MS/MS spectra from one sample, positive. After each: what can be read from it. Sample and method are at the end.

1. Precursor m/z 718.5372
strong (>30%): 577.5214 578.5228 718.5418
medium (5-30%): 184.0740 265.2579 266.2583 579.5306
Composition C39H77NO8P+; not identified further. Retention 7.9 min.
Peak formulas, by exact mass: 184.0740 C5H15NO4P+ | 577.5214 C37H69O4+ | 718.5418 C39H77NO8P+ (precursor)

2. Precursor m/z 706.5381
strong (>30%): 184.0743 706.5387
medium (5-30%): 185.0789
Level 3: PC 30:0 | C38H76NO8P | [M+H]+. Sum composition; the individual chains are not resolved. Retention 7.3 min.
Peak formulas, by exact mass: 184.0743 C5H15NO4P+ | 706.5387 C38H77NO8P+ (precursor)

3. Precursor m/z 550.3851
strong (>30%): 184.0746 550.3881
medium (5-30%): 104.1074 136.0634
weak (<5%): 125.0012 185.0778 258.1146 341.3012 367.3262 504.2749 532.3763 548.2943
Lipid: LPC 20:1 (C28H56NO7P, [M+H]+). Retention 5.3 min.
Peak formulas, by exact mass: 104.1074 C5H14NO+ | 125.0012 C2H6O4P+ | 532.3763 C28H55NO6P+ loss of H2O | 550.3881 C28H57NO7P+ (precursor)

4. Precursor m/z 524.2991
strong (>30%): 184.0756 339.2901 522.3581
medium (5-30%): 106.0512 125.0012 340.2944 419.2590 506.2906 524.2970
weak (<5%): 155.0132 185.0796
C24H47NO9P+; most likely C24H46NO9P as [M+H]+. No structure assigned. Likely class: Glycerophospholipids. Retention 4.3 min.
Peak formulas, by exact mass: 106.0512 C3H8NO3+ | 125.0012 C2H6O4P+ | 339.2901 C21H39O3+ | 419.2590 C21H40O6P+ | 506.2906 C24H45NO8P+ loss of H2O | 524.2970 C24H47NO9P+ (precursor)

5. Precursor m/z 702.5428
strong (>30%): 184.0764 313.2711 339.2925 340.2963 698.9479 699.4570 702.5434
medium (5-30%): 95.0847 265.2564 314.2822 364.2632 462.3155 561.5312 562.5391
Composition C39H77NO7P+; not identified further. Retention 9.8 min.
Peak formulas, by exact mass: 95.0847 C7H11+ | 265.2564 C18H33O+ | 339.2925 C21H39O3+ | 561.5312 C37H69O3+ | 562.5391 C33H73NO3P+ | 702.5434 C39H77NO7P+ (precursor)

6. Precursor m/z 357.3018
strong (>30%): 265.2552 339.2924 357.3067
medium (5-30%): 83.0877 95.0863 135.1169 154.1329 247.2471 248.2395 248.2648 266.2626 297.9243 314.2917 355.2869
C21H41O4+; most likely C21H40O4 as [M+H]+. No structure assigned. Retention 6.7 min.
Peak formulas, by exact mass: 83.0877 C6H11+ | 95.0863 C7H11+ | 135.1169 C10H15+ | 265.2552 C18H33O+ loss of C3H8O3 | 339.2924 C21H39O3+ loss of H2O

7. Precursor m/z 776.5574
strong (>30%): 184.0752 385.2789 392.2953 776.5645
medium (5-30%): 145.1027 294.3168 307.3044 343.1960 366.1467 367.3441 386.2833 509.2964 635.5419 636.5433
Composition C45H79NO7P+; not identified further. Likely class: Glycerophospholipids. Retention 6.6 min.
Peak formulas, by exact mass: 145.1027 C11H13+ | 294.3168 C20H40N+ | 307.3044 C21H39O+ | 776.5645 C45H79NO7P+ (precursor)

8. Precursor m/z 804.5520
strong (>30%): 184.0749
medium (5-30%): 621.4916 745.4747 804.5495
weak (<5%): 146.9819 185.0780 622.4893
Lipid PC 38:7 (C46H78NO8P, [M+H]+); chains and positions are not fixed. Retention 8.6 min.

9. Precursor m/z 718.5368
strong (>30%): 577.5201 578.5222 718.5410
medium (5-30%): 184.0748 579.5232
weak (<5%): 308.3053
Composition C39H77NO8P+; not identified further. Likely class: Glycerophospholipids. Retention 8.5 min.
Peak formulas, by exact mass: 577.5201 C37H69O4+ | 718.5410 C39H77NO8P+ (precursor)

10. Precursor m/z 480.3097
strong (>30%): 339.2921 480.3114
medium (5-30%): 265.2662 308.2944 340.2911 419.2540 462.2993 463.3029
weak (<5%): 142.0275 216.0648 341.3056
Lipid: LPE 18:1 (C23H46NO7P, [M+H]+). Retention 4.2 min.
Peak formulas, by exact mass: 142.0275 C2H9NO4P+ | 308.2944 C20H38NO+ | 339.2921 C21H39O3+ | 341.3056 C21H41O3+ | 419.2540 C21H40O6P+ loss of C2H7NO | 462.2993 C23H45NO6P+ loss of H2O | 480.3114 C23H47NO7P+ (precursor)

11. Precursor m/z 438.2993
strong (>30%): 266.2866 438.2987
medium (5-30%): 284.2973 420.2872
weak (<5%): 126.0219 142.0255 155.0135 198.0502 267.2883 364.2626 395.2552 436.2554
Tentative: LPE O-16:1 (C21H44NO6P, [M+H]+). Retention 4.3 min.
Peak formulas, by exact mass: 142.0255 C2H9NO4P+ | 266.2866 C18H36N+ | 284.2973 C18H38NO+ | 438.2987 C21H45NO6P+ (precursor)

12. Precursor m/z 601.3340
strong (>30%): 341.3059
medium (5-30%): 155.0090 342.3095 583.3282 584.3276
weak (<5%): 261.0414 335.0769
Lipid LPI 18:0 (C27H53O12P, [M+H]+); chains and positions are not fixed. Retention 4.9 min.
Peak formulas, by exact mass: 335.0769 C9H20O11P+ | 341.3059 C21H41O3+ | 583.3282 C27H52O11P+ loss of H2O

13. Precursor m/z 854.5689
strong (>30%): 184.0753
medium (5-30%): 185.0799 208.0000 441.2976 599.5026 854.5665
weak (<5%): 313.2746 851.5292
PC 42:10, C50H80NO8P, [M+H]+; phosphatidylcholine by its class-specific fragments. Retention 10.2 min.
Peak formulas, by exact mass: 208.0000 C5H7NO6P+ | 313.2746 C19H37O3+ | 854.5665 C50H81NO8P+ (precursor)

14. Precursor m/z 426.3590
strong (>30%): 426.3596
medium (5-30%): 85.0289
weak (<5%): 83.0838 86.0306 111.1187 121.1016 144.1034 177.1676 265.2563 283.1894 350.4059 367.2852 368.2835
[M+H]+ of CAR 18:1, C25H47NO4 (rule-based lipid annotation). Retention 4.7 min.
Peak formulas, by exact mass: 85.0289 C4H5O2+ | 111.1187 C8H15+ | 121.1016 C9H13+ | 144.1034 C7H14NO2+ | 265.2563 C18H33O+ | 283.1894 C16H27O4+ | 367.2852 C22H39O4+ loss of C3H9N | 368.2835 C21H38NO4+ loss of C4H10 | 426.3596 C25H48NO4+ (precursor)

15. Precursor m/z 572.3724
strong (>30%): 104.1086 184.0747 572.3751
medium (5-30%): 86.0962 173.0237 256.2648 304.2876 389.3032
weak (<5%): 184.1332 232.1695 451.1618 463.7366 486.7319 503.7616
lysophosphatidylcholine; LPC 22:4; C30H54NO7P; [M+H]+. Retention 4.5 min.
Peak formulas, by exact mass: 86.0962 C5H12N+ | 104.1086 C5H14NO+ | 184.1332 C10H18NO2+ | 232.1695 C15H22NO+ | 256.2648 C16H34NO+ | 304.2876 C17H38NO3+ | 572.3751 C30H55NO7P+ (precursor)

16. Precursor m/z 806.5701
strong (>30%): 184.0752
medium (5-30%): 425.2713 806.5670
Fragments are those of a phosphatidylcholine. Mass fits PC 38:6, C46H80NO8P, as [M+H]+. Sum composition; the individual chains are not resolved. Retention 5.8 min.

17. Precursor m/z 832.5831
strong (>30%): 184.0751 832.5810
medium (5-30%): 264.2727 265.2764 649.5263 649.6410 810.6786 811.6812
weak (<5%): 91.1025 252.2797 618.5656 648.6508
[M+H]+ of PC 40:7, C48H82NO8P (rule-based lipid annotation). Retention 6.5 min.
Peak formulas, by exact mass: 264.2727 C18H34N+ | 648.6508 C46H82N+ | 832.5810 C48H83NO8P+ (precursor)

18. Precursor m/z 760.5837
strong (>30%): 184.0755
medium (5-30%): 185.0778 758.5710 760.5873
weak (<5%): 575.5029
Level 3: PC 34:1 | C42H82NO8P | [M+H]+. Retention 8.2 min.
Peak formulas, by exact mass: 575.5029 C37H67O4+ | 760.5873 C42H83NO8P+ (precursor)

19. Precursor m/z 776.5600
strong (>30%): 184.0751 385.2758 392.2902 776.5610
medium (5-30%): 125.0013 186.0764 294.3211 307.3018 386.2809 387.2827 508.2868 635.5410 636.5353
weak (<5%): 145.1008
Composition C45H79NO7P+; not identified further. Retention 7.2 min.
Peak formulas, by exact mass: 125.0013 C2H6O4P+ | 145.1008 C11H13+ | 186.0764 C8H12NO4+ | 307.3018 C21H39O+ | 392.2902 C20H43NO4P+ | 508.2868 C27H43NO6P+ | 776.5610 C45H79NO7P+ (precursor)

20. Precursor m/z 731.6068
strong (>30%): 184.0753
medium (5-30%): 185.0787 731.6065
[M+H]+ of SM 36:1;O2, C41H83N2O6P (rule-based lipid annotation). Retention 8.9 min.

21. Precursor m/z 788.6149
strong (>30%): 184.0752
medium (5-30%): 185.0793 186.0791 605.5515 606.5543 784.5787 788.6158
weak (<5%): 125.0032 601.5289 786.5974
phosphatidylcholine; PC 36:1; C44H86NO8P; [M+H]+. Retention 8.4 min.

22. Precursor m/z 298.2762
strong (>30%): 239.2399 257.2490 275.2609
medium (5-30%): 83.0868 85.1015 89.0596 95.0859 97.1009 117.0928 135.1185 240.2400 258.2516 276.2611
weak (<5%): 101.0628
Composition C18H36NO2+; not identified further. Retention 7.3 min.
Peak formulas, by exact mass: 83.0868 C6H11+ | 85.1015 C6H13+ | 95.0859 C7H11+ | 97.1009 C7H13+ | 117.0928 C6H13O2+ | 135.1185 C10H15+ | 239.2399 C16H31O+ loss of C2H5NO | 257.2490 C16H33O2+ loss of C2H3N

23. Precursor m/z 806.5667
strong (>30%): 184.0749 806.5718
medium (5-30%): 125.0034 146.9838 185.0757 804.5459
C46H81NO8P+; most likely C46H80NO8P as [M+H]+. No structure assigned. Retention 6.9 min.
Peak formulas, by exact mass: 146.9838 C4H4O4P+ | 806.5718 C46H81NO8P+ (precursor)

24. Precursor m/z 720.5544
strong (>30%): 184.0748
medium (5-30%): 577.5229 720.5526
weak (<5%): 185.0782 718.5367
Lipid: PC 31:0 (C39H78NO8P, [M+H]+). Retention 9.7 min.
Peak formulas, by exact mass: 577.5229 C37H69O4+ | 720.5526 C39H79NO8P+ (precursor)

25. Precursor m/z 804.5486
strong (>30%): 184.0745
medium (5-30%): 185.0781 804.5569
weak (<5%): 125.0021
Lipid PC 38:7 (C46H78NO8P, [M+H]+); chains and positions are not fixed. Retention 7.9 min.
Peak formulas, by exact mass: 125.0021 C2H6O4P+

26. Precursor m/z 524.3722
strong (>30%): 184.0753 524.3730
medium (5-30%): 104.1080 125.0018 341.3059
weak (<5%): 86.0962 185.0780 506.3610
lysophosphatidylcholine; LPC 18:0; C26H54NO7P; [M+H]+. Retention 5.0 min.
Peak formulas, by exact mass: 86.0962 C5H12N+ | 104.1080 C5H14NO+ | 125.0018 C2H6O4P+ | 341.3059 C21H41O3+ | 506.3610 C26H53NO6P+ loss of H2O | 524.3730 C26H55NO7P+ (precursor)

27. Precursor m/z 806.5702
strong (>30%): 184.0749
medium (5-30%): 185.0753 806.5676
[M+H]+ of PC 38:6, C46H80NO8P (rule-based lipid annotation). Retention 5.1 min.

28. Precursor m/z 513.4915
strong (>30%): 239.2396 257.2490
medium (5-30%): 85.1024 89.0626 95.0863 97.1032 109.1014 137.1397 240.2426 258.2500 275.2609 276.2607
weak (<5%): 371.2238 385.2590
Composition C32H65O4+; not identified further. Retention 7.3 min.
Peak formulas, by exact mass: 85.1024 C6H13+ | 95.0863 C7H11+ | 97.1032 C7H13+ | 109.1014 C8H13+ | 239.2396 C16H31O+ | 257.2490 C16H33O2+ | 275.2609 C16H35O3+

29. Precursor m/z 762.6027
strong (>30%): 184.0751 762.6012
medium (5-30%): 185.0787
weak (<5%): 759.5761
phosphatidylcholine; PC 34:0; C42H84NO8P; [M+H]+. Sum composition; the individual chains are not resolved. Retention 10.0 min.

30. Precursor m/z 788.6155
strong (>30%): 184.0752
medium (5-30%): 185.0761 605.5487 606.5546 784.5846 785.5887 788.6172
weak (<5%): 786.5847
[M+H]+ of PC 36:1, C44H86NO8P (rule-based lipid annotation). Retention 9.2 min.

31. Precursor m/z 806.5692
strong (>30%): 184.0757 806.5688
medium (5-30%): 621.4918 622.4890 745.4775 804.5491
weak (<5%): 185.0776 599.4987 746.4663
C46H81NO8P+; most likely C46H80NO8P as [M+H]+. No structure assigned. Retention 7.2 min.

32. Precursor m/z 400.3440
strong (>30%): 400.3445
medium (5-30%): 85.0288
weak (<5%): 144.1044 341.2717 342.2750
CAR 16:0, C23H45NO4, [M+H]+; acylcarnitine by its class-specific fragments. Retention 4.5 min.
Peak formulas, by exact mass: 85.0288 C4H5O2+ | 144.1044 C7H14NO2+ | 341.2717 C20H37O4+ loss of C3H9N | 400.3445 C23H46NO4+ (precursor)

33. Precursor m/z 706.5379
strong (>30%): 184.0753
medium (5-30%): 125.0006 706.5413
PC 30:0, C38H76NO8P, [M+H]+; phosphatidylcholine by its class-specific fragments. Retention 6.9 min.
Peak formulas, by exact mass: 125.0006 C2H6O4P+ | 706.5413 C38H77NO8P+ (precursor)

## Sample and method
Organism: Mus musculus
Instrument: maXis
Treatment: poly I:C, Streptococcus
Material: brain
Study: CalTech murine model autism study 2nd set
